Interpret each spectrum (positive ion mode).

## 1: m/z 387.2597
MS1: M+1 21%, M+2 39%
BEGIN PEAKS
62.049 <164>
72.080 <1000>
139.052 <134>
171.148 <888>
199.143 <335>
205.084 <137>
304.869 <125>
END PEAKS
Assigned ions: 199.143 C10H19N2O2+, 171.148 C9H19N2O+, 72.080 C4H10N+. Likely formula C18H34N4O5 ([M+H]+, ion C18H35N4O5+). It comes off at 7.5 min. Energy setting: 35.

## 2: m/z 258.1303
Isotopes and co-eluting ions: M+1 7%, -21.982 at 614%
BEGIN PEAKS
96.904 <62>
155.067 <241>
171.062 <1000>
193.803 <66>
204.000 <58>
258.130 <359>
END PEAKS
Peaks explained: 171.062 C6H12NaO4+, 155.067 C6H12NaO3+. The ion is C10H21NNaO5+. It comes off at 9.6 min. Energy setting: 35.

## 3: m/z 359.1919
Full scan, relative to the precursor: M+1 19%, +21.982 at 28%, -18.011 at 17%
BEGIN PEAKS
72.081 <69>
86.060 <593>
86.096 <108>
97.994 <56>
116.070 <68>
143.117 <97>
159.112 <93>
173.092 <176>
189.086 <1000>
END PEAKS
Likely formula C15H26N4O6 ([M+H]+, ion C15H27N4O6+). Class: Carboxylic acids and derivatives. It comes off at 10.0 min. Energy setting: 35.
Candidates for C15H26N4O6 [M+H]+, with the chance of each: CC(C)CC(NC(=O)CN)C(=O)N1CC(O)CC1C(=O)NCC(=O)O (in silico) 0.10 | CCC(C)C(NC(=O)CN)C(=O)N1CC(O)CC1C(=O)NCC(=O)O (in silico) 0.04 | not listed 0.86

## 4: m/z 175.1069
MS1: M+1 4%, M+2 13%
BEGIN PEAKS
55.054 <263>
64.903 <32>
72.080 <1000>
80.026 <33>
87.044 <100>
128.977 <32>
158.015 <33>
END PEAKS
Fragment formulas: 87.044 C4H7O2+, 72.080 C4H10N+, 55.054 C4H7+. Likely formula C7H14N2O3 ([M+H]+, ion C7H15N2O3+). It comes off at 9.5 min. Energy setting: 35.
Candidates for C7H14N2O3 [M+H]+, with the chance of each: Gly-Val, CC(C)C(NC(=O)CN)C(=O)O 0.08 | val-gly, CC(C)C(N)C(=O)NCC(=O)O 0.03 | not listed 0.89

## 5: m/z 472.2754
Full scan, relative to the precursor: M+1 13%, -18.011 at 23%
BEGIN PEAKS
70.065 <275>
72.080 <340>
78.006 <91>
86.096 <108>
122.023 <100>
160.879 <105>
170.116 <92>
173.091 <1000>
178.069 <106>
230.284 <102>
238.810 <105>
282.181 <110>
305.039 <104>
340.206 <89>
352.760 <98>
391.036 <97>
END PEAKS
Main product ions: 282.181 C14H24N3O3+, 173.091 C7H13N2O3+, 122.023 C6H4NO2+, 86.096 C5H12N+, 72.080 C4H10N+, 70.065 C4H8N+. Likely formula C21H37N5O7 ([M+H]+, ion C21H38N5O7+). Class: Polypeptides. It comes off at 9.4 min. Energy setting: 35.
Candidates for C21H37N5O7 [M+H]+, with the chance of each: CC(C)C(NC(=O)C(N)C(C)O)C(=O)NC(C(=O)N1CCCC1C(=O)NCC(=O)O)C(C)C 0.06 | CC(C)C(N)C(=O)NC(C(=O)NC(C(=O)N1CCCC1C(=O)NCC(=O)O)C(C)C)C(C)O (in silico) 0.05 | CCC(C)C(N)C(=O)NC(CO)C(=O)NC(C(=O)N1CCCC1C(=O)NCC(=O)O)C(C)C (in silico) 0.04 | not listed 0.85

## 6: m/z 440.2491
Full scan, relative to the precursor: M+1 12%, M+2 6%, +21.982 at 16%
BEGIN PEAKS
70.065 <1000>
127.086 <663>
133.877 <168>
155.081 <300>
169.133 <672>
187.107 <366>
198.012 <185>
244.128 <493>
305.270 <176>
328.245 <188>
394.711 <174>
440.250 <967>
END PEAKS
Fragment formulas: 244.128 C10H18N3O4+, 169.133 C9H17N2O+, 127.086 C6H11N2O+, 70.065 C4H8N+. Likely formula C20H33N5O6 ([M+H]+, ion C20H34N5O6+). Class: Polypeptides. It comes off at 9.0 min. Energy setting: 35.
Candidates for C20H33N5O6 [M+H]+, with the chance of each: CC(NC(=O)C1CCCN1C(=O)CNC(=O)C(NC(=O)C1CCCN1)C(C)C)C(=O)O (in silico) 0.14 | not listed 0.86

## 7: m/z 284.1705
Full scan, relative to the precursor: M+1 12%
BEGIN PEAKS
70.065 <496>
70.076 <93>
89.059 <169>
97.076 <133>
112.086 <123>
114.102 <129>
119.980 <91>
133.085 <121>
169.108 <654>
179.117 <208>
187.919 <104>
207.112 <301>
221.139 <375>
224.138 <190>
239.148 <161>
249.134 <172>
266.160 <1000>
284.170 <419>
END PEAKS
Assigned ions: 266.160 C12H20N5O2+, 169.108 C7H13N4O+. Likely formula C12H21N5O3 ([M+H]+, ion C12H22N5O3+). It comes off at 7.7 min. Energy setting: 35.
Candidates for C12H21N5O3 [M+H]+, with the chance of each: NC(N)=NCCCC(C=O)NC(=O)C1CCCN1C=O 0.18 | not listed 0.82

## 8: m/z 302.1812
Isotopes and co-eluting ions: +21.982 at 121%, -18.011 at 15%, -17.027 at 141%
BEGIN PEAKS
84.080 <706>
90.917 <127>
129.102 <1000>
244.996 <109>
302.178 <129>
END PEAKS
The ion is C12H24N5O4+. Another ion of the same compound would help confirm this. It comes off at 9.9 min. Energy setting: 35.

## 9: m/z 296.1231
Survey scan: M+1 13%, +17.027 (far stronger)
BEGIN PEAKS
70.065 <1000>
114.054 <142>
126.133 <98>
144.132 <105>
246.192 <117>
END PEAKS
Main product ions: 114.054 C5H8NO2+, 70.065 C4H8N+. The ion is C13H18N3O5+. It comes off at 7.7 min. Energy setting: 35.

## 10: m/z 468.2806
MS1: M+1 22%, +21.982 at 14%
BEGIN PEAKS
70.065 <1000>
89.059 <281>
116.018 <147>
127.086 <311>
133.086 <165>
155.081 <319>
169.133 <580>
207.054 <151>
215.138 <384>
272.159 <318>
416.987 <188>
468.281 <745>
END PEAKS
Fragment formulas: 215.138 C10H19N2O3+, 169.133 C9H17N2O+, 155.081 C7H11N2O2+, 70.065 C4H8N+. Likely formula C22H37N5O6 ([M+H]+, ion C22H38N5O6+). It comes off at 8.1 min. Energy setting: 35.
Candidates for C22H37N5O6 [M+H]+, with the chance of each: CC(C)C(NC(=O)C1CCCN1C(=O)CNC(=O)C(NC(=O)C1CCCN1)C(C)C)C(=O)O (in silico) 0.22 | not listed 0.78

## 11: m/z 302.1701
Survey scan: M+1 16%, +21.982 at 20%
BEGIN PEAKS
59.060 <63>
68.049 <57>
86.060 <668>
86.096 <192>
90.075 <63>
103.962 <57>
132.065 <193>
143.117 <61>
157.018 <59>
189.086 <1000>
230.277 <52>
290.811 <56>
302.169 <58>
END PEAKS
Assigned ions: 189.086 C7H13N2O4+, 143.117 C7H15N2O+, 132.065 C5H10NO3+, 86.096 C5H12N+, 86.060 C4H8NO+, 59.060 C2H7N2+. Likely formula C13H23N3O5 ([M+H]+, ion C13H24N3O5+). It comes off at 9.7 min. Energy setting: 35.
Candidates for C13H23N3O5 [M+H]+, with the chance of each: CC(C)CC(N)C(=O)N1CC(O)CC1C(=O)NCC(=O)O (in silico) 0.09 | CCC(C)C(N)C(=O)N1CC(O)CC1C(=O)NCC(=O)O (in silico) 0.06 | not listed 0.85

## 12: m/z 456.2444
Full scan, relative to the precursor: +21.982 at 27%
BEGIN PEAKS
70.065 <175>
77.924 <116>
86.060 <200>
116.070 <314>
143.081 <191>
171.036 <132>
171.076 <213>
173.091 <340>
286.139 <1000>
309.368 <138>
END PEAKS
Main product ions: 286.139 C12H20N3O5+, 173.091 C7H13N2O3+, 116.070 C5H10NO2+. Likely formula C20H33N5O7 ([M+H]+, ion C20H34N5O7+). It comes off at 10.0 min. Energy setting: 35.

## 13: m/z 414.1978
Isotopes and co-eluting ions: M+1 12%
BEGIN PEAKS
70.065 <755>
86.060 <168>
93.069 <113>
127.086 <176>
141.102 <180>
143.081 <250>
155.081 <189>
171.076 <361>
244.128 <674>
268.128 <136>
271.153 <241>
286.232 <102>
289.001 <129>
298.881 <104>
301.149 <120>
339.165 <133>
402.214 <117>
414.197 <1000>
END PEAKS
Fragment formulas: 244.128 C10H18N3O4+, 171.076 C7H11N2O3+, 155.081 C7H11N2O2+, 143.081 C6H11N2O2+, 141.102 C7H13N2O+, 70.065 C4H8N+. Likely formula C17H27N5O7 ([M+H]+, ion C17H28N5O7+). Class: Polypeptides. It comes off at 10.2 min. Energy setting: 35.
Candidates for C17H27N5O7 [M+H]+, with the chance of each: CC(NC(=O)C1CCCN1C(=O)CNC(=O)C1CC(O)CN1)C(=O)NCC(=O)O (in silico) 0.17 | not listed 0.83

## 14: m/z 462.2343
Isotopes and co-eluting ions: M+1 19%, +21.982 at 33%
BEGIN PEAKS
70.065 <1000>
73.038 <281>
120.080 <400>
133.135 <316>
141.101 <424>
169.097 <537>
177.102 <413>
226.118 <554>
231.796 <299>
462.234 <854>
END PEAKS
Main product ions: 226.118 C10H16N3O3+, 169.097 C8H13N2O2+, 141.101 C7H13N2O+, 70.065 C4H8N+. The ion is C22H32N5O6+. It comes off at 8.3 min. Energy setting: 35.

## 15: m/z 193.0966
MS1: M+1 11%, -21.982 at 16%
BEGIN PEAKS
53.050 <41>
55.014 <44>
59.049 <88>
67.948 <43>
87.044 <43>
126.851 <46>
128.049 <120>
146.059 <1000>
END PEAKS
Assigned ions: 146.059 C9H8NO+, 128.049 C9H6N+, 59.049 C3H7O+. Likely formula C10H12N2O2 ([M+H]+, ion C10H13N2O2+). It comes off at 7.6 min. Energy setting: 35.

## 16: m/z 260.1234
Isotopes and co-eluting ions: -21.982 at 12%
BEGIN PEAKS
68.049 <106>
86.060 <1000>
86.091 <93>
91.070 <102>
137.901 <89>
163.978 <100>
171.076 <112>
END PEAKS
Fragment formulas: 171.076 C7H11N2O3+, 86.060 C4H8NO+. The ion is C10H18N3O5+. Class: Carboxylic acids and derivatives. Possibly formed in the source. It comes off at 10.3 min. Energy setting: 35.

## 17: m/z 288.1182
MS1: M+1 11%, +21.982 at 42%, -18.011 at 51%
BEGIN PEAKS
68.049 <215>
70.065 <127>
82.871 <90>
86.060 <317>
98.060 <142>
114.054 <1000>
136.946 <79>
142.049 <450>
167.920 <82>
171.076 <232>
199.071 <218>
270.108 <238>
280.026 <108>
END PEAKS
Main product ions: 142.049 C6H8NO3+, 114.054 C5H8NO2+, 86.060 C4H8NO+. Likely formula C11H17N3O6 ([M+H]+, ion C11H18N3O6+). It comes off at 8.7 min. Energy setting: 35.

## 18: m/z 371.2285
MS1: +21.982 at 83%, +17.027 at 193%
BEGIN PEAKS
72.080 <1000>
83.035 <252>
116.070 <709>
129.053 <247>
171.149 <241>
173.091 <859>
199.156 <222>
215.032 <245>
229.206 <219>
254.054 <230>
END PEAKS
Fragment formulas: 173.091 C7H13N2O3+, 116.070 C5H10NO2+, 72.080 C4H10N+. Likely formula C17H30N4O5 ([M+H]+, ion C17H31N4O5+). Class: Polypeptides. It comes off at 9.1 min. Energy setting: 35.
Candidates for C17H30N4O5 [M+H]+, with the chance of each: CC(C)C(N)C(=O)NC(C(=O)NCC(=O)N1CCCC1C(=O)O)C(C)C (in silico) 0.20 | not listed 0.80

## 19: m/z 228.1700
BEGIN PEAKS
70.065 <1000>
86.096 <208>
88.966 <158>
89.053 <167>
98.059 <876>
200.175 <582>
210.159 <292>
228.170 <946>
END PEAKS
Main product ions: 210.159 C11H20N3O+, 200.175 C10H22N3O+, 98.059 C5H8NO+, 70.065 C4H8N+. Likely formula C11H21N3O2 ([M+H]+, ion C11H22N3O2+). Class: Carboxylic acids and derivatives. It comes off at 8.0 min. Energy setting: 35.
Candidates for C11H21N3O2 [M+H]+, with the chance of each: NCCCCCNC(=O)C1CCCN1C=O (in silico) 0.20 | not listed 0.80

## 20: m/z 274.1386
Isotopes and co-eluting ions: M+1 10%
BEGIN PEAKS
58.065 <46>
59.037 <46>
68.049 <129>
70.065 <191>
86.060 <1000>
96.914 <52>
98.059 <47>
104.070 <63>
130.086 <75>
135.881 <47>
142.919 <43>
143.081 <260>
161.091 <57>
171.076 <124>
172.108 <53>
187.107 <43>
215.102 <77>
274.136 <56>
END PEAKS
Main product ions: 143.081 C6H11N2O2+, 86.060 C4H8NO+. Likely formula C11H19N3O5 ([M+H]+, ion C11H20N3O5+). It comes off at 7.6 min. Energy setting: 35.

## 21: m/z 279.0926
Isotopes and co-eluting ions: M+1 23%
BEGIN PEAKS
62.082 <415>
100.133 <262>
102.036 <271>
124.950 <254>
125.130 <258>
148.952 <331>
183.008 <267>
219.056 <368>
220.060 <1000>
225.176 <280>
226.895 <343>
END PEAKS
Unknown. It comes off at 8.2 min. Energy setting: 35.

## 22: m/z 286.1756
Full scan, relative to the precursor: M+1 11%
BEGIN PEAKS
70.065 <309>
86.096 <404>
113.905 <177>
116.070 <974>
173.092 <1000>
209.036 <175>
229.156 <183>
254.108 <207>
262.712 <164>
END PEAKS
Peaks explained: 173.092 C7H13N2O3+, 116.070 C5H10NO2+, 86.096 C5H12N+, 70.065 C4H8N+. Likely formula C13H23N3O4 ([M+H]+, ion C13H24N3O4+). It comes off at 9.1 min. Energy setting: 35.
Candidates for C13H23N3O4 [M+H]+, with the chance of each: CC(C)CC(N)C(=O)NCC(=O)N1CCCC1C(=O)O 0.13 | Ile-Gly-Pro, CCC(C)C(N)C(=O)NCC(=O)N1CCCC1C(=O)O 0.09 | not listed 0.78

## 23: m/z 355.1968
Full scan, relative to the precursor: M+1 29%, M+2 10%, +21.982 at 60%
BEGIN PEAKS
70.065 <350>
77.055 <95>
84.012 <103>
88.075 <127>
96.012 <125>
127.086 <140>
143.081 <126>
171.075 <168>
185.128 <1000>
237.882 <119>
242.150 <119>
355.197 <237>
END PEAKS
Main product ions: 185.128 C9H17N2O2+, 70.065 C4H8N+. Likely formula C16H26N4O5 ([M+H]+, ion C16H27N4O5+). Class: Carboxylic acids and derivatives. It comes off at 9.7 min. Energy setting: 35.
Candidates for C16H26N4O5 [M+H]+, with the chance of each: O=C(NCC(=O)N1CCCC1C(=O)N1CCOCC1)C1CC(O)CN1 (in silico) 0.13 | not listed 0.87

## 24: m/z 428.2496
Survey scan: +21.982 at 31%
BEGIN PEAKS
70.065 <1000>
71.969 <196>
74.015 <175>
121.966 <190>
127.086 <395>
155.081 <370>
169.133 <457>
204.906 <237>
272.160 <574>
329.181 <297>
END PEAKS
Fragment formulas: 272.160 C12H22N3O4+, 169.133 C9H17N2O+, 70.065 C4H8N+. Likely formula C19H33N5O6 ([M+H]+, ion C19H34N5O6+). It comes off at 8.6 min. Energy setting: 35.
Candidates for C19H33N5O6 [M+H]+, with the chance of each: CC(C)C(N)C(=O)NCC(=O)N1CCCC1C(=O)NC(C(=O)NCC(=O)O)C(C)C (in silico) 0.15 | CC(C)C(N)C(=O)N1CCCC1C(=O)NCC(=O)NC(C(=O)NCC(=O)O)C(C)C 0.10 | not listed 0.75

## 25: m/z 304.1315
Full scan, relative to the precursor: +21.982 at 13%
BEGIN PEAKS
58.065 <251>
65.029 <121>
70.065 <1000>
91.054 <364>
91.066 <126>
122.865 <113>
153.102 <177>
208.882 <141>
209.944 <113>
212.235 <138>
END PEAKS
Fragment formulas: 153.102 C8H13N2O+, 91.054 C7H7+, 70.065 C4H8N+, 58.065 C3H8N+. Likely formula C12H21N3O4S ([M+H]+, ion C12H22N3O4S+). It comes off at 8.8 min. Energy setting: 35.
Candidates for C12H21N3O4S [M+H]+, with the chance of each: Pro-Met-Gly, CSCCC(NC(=O)C1CCCN1)C(=O)NCC(=O)O 0.50 | not listed 0.50

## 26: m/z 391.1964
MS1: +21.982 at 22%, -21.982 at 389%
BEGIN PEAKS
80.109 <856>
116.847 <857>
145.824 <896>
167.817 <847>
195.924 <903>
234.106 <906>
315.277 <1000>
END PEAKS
No confident match or formula. It comes off at 9.3 min. Energy setting: 35.

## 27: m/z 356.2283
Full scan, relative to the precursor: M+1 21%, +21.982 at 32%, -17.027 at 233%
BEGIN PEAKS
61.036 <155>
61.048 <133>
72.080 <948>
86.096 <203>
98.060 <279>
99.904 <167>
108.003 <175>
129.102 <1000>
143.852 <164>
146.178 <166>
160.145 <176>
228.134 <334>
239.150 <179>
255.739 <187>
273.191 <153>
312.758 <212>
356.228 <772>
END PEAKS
The ion is C16H30N5O4+. Another ion of the same compound would help confirm this. It comes off at 8.8 min. Energy setting: 35.

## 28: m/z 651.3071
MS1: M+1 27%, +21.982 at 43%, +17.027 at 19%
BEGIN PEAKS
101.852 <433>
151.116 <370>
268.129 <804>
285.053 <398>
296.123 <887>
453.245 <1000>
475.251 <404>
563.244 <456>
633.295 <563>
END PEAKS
Fragments: 633.295 C34H39F2N6O4+, 453.245 C26H31F2N4O+, 268.129 C9H19FN3O5+. Formula only (level 4): C34H40F2N6O5, [M+H]+. It comes off at 9.6 min. Energy setting: 35.

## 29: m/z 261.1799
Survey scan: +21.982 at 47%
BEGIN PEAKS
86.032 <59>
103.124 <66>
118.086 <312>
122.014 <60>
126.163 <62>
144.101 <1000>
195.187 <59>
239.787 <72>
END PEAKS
Assigned ions: 144.101 C7H14NO2+, 118.086 C5H12NO2+. The ion is C12H25N2O4+. It comes off at 8.4 min. Energy setting: 35.

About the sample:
Source: Homo sapiens
Acquired on: Obitrap ID-X Tribrid
Study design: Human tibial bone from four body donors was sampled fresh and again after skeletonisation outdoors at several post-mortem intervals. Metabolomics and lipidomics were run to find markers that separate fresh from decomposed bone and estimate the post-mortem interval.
Run details: material: tibial bone; clinical group: deceased body donor; method: HILIC, positive ESI, metabolomics; time: 790 days post-mortem; decomposition stage: Skeletonised
Title: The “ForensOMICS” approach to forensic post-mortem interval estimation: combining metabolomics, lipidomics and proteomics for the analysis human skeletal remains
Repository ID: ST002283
